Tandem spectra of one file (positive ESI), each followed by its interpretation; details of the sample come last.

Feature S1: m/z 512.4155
57.0706; 9 = C4H9+ | 62.9823; 5 | 74.0970; 26 | 87.0445; 5 = C4H7O2+ | 89.0601; 100 = C4H9O2+ | 90.0633; 5 | 90.9768; 5 | 133.0861; 53 | 177.1114; 9 | 217.0210; 15 | 217.0476; 6 | 241.0424; 5 | 327.2011; 6 = C14H31O8+ | 512.4230; 17 = C26H58NO8+ (precursor)
The ion is C26H58NO8+. Likely class: Organooxygen compounds. Confidence 0.95. Observed at 12.0 min.

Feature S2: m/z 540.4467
57.0705; 39 = C4H9+ | 71.0860; 6 = C5H11+ | 74.0970; 41 | 89.0601; 100 | 95.0859; 7 = C7H11+ | 109.1016; 6 = C8H13+ | 116.0529; 8 | 133.0860; 52 | 149.0957; 7 | 156.1380; 6 = C9H18NO+ | 172.1147; 7 | 177.1118; 14 | 222.0977; 9 = C8H16NO6+ | 540.4525; 17 = C28H62NO8+ (precursor)
The ion is C28H62NO8+. Confidence 0.94. Observed at 11.8 min.

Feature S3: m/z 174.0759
56.0502; 32 = C3H6N+ | 57.0341; 100 = C3H5O+ | 57.0705; 47 = C4H9+ | 89.9640; 39 | 104.0709; 27 = C4H10NO2+ | 117.9587; 25 | 128.0708; 19 = C6H10NO2+ | 131.0860; 16 | 132.0654; 20 = C5H10NO3+ | 132.0797; 17 | 135.9689; 22 | 146.0811; 43 = C6H12NO3+ | 148.0967; 56 | 174.0760; 49 = C7H12NO4+ (precursor)
The ion is C7H12NO4+. Confidence 0.98. Observed at 15.2 min.
Structure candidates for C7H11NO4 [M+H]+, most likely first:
2-(2-oxobutanoylamino)propanoic acid, CCC(=O)C(=O)NC(C)C(=O)O (19%)
something else (81%)

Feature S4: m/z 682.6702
57.0705; 21 = C4H9+ | 60.0450; 100 = C2H6NO+ | 69.0705; 9 = C5H9+ | 71.0861; 11 = C5H11+ | 74.0970; 32 = C4H12N+ | 81.0705; 13 = C6H9+ | 83.0860; 10 = C6H11+ | 95.0858; 12 = C7H11+ | 217.8826; 9 | 264.2682; 29 = C18H34N+ | 282.2787; 34 | 300.2900; 20 = C18H38NO2+ | 664.6600; 12 = C43H86NO3+ | 665.6658; 9
Ion C43H88NO4+, likely [M+H]+ of C43H87NO4; structure open. Confidence 0.99. Observed at 12.1 min.

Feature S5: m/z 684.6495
57.0705; 13 = C4H9+ | 60.0450; 100 = C2H6NO+ | 69.0704; 12 = C5H9+ | 74.0970; 19 = C4H12N+ | 81.0703; 10 = C6H9+ | 83.0860; 10 = C6H11+ | 86.0605; 10 = C4H8NO+ | 95.0858; 11 = C7H11+ | 264.2683; 33 = C18H34N+ | 282.2791; 59 = C18H36NO+ | 283.2823; 12 | 300.2890; 20 | 666.6399; 17 = C42H84NO4+ | 667.6408; 12
Ion C42H86NO5+, likely [M+H]+ of C42H85NO5; structure open. Confidence 0.98. Observed at 13.3 min.

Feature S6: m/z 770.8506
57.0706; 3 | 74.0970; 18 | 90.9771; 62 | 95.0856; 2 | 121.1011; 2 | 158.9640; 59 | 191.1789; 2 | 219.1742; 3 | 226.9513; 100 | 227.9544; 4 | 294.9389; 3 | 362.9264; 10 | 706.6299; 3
Not annotated. Observed at 13.3 min.

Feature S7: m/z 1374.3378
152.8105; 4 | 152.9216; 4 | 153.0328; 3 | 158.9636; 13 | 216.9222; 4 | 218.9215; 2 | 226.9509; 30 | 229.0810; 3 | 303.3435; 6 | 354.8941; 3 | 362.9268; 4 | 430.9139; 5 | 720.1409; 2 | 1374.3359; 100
No confident match or formula. Observed at 13.6 min.

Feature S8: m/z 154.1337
55.0549; 29 = C4H7+ | 57.0454; 100 = C2H5N2+ | 57.0705; 34 = C4H9+ | 67.0549; 28 = C5H7+ | 69.0708; 24 = C5H9+ | 81.0704; 32 = C6H9+ | 83.0859; 16 = C6H11+ | 95.0859; 24 = C7H11+ | 98.0717; 31 = C4H8N3+ | 107.0606; 16 | 109.0651; 20 | 109.1013; 33 | 113.1077; 34 = C6H13N2+ | 154.1337; 98 = C8H16N3+ (precursor)
The ion is C8H16N3+. Confidence 0.99. Observed at 15.7 min.

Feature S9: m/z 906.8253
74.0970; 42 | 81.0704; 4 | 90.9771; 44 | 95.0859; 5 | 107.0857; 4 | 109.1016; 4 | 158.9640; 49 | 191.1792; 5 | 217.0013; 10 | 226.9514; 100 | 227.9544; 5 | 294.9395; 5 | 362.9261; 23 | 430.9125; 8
Unassigned. Observed at 13.0 min.

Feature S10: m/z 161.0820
54.0345; 19 = C3H4N+ | 68.0501; 55 = C4H6N+ | 79.0296; 24 = C4H3N2+ | 93.0452; 88 = C5H5N2+ | 95.0608; 23 = C5H7N2+ | 96.0448; 31 | 104.0710; 13 | 105.0702; 13 | 119.0605; 22 = C7H7N2+ | 120.0557; 97 = C6H6N3+ | 121.0642; 35 = C6H7N3+• | 133.0648; 27 | 134.0706; 20 = C7H8N3+ | 161.0817; 100 = C8H9N4+ (precursor)
The ion is C8H9N4+. Confidence 1.00. Observed at 15.8 min.

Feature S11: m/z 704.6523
57.0705; 19 = C4H9+ | 69.0705; 9 = C5H9+ | 71.0860; 7 = C5H11+ | 74.0969; 100 = C4H12N+ | 81.0702; 13 = C6H9+ | 90.9768; 12 | 95.0855; 13 = C7H11+ | 109.1009; 8 = C8H13+ | 123.1166; 10 = C9H15+ | 158.9637; 9 | 164.0925; 11 = C6H14NO4+ | 191.1788; 12 | 226.9514; 9 | 704.6580; 76 = C43H87NNaO4+ (precursor)
[M+Na]+ of Cer 43:0;O3, C43H87NO4. Another ion of the same compound would help confirm this. Confidence 0.91. Observed at 12.0 min.

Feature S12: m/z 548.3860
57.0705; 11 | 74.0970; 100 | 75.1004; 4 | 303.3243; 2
No annotation. Observed at 12.2 min.

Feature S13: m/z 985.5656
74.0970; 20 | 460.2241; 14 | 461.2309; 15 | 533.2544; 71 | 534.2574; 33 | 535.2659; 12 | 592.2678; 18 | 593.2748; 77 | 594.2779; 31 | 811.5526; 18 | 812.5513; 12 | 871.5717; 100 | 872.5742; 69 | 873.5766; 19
Unassigned. Observed at 12.8 min.

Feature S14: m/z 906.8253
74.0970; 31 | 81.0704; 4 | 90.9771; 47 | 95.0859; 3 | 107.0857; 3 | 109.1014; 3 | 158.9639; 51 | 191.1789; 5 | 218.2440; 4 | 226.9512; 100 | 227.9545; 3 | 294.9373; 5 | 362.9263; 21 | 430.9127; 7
No confident match or formula. Observed at 13.4 min.

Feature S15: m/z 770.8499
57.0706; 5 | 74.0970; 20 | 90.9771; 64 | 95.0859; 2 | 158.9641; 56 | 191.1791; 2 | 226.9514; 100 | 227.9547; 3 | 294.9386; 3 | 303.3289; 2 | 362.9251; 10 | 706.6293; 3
Unknown. Observed at 13.1 min.

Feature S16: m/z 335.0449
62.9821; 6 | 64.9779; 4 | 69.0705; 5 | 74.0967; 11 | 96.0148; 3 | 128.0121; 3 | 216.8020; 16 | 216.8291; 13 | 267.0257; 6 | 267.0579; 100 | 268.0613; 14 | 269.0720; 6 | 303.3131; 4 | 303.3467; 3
No confident match or formula. Observed at 13.4 min.

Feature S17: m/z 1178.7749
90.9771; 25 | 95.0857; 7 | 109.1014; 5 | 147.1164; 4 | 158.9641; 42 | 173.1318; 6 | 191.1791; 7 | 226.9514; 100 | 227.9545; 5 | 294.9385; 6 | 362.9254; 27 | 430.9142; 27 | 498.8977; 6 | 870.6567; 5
No annotation. Observed at 13.3 min.

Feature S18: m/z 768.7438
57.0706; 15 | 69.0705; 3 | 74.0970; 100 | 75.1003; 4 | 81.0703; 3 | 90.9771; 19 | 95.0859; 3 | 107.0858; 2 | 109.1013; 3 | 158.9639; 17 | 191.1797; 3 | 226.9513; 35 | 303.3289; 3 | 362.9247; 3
Unknown. Observed at 11.9 min.

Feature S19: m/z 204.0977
72.0450; 38 = C3H6NO+ | 73.0289; 87 = C3H5O2+ | 86.0716; 4 = C3H8N3+ | 87.0557; 3 | 90.0554; 42 = C3H8NO2+ | 103.0955; 3 | 112.0868; 3 | 115.9647; 3 | 116.0531; 5 | 132.0768; 23 = C4H10N3O2+ | 142.0480; 3 | 158.0924; 11 = C6H12N3O2+ | 168.0501; 3 | 204.0978; 100 = C7H14N3O4+ (precursor)
Best ion formula, uncertain: C7H14N3O4+. Confidence 0.82. Observed at 13.5 min.

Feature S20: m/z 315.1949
107.0860; 19 = C8H11+ | 109.1016; 15 = C8H13+ | 131.0856; 14 | 133.1008; 18 | 147.0806; 24 | 149.0961; 24 | 171.0806; 13 = C12H11O+ | 187.0750; 13 | 187.1116; 100 = C13H15O+ | 188.1151; 24 | 199.1119; 13 = C14H15O+ | 227.1425; 15 | 269.1878; 12 | 315.1938; 45 = C20H27O3+ (precursor)
[M+H]+ of C20H26O3. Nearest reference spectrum 1,4a-dimethyl-9-oxo-7-propan-2-yl-3,4,10,10a-tetrahydro-2H-phenanthrene-1-carboxylic acid, CC(C)c1ccc2c(c1)C(=O)CC1C(C)(C(=O)O)CCCC21C; the fit is partial, so an isomer is as likely. Observed at 15.8 min.

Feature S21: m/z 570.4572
57.0705; 4 = C4H9+ | 60.0449; 7 | 64.9779; 2 | 74.0971; 12 | 81.0703; 3 | 87.0442; 3 | 89.0601; 100 = C4H9O2+ | 90.0632; 5 | 95.0855; 3 | 133.0859; 48 | 134.0890; 3 | 177.1119; 8 = C8H17O4+ | 217.8651; 7 | 217.8913; 4
Ion C29H64NO9+, likely [M+NH4]+ of C29H60O9; structure open. Confidence 0.92. Observed at 13.0 min.
Structure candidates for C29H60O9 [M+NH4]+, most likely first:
CCCCCCCCCCCC(C)OCCOCCOCCOCCOCCOCCOCCOCCO (26%)
CCCCCCCCCCCCCOCCOCCOCCOCCOCCOCCOCCOCCO (14%)
CCCCCCCCCCC(CC)OCCOCCOCCOCCOCCOCCOCCOCCO (in silico) (4%)
CCCCCCC(CCCCCC)OCCOCCOCCOCCOCCOCCOCCOCCO (in silico) (3%)
something else (53%)

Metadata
Source given for the study: environmental samples
Mass spectrometer: Q Exactive HF
Preparation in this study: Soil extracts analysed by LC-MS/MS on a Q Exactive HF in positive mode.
Material: forest soil
Setting: forest
Method: positive mode LC-MS/MS, Q Exactive HF
Data set: Tuebingen Forest Soil Meta-Metabolome
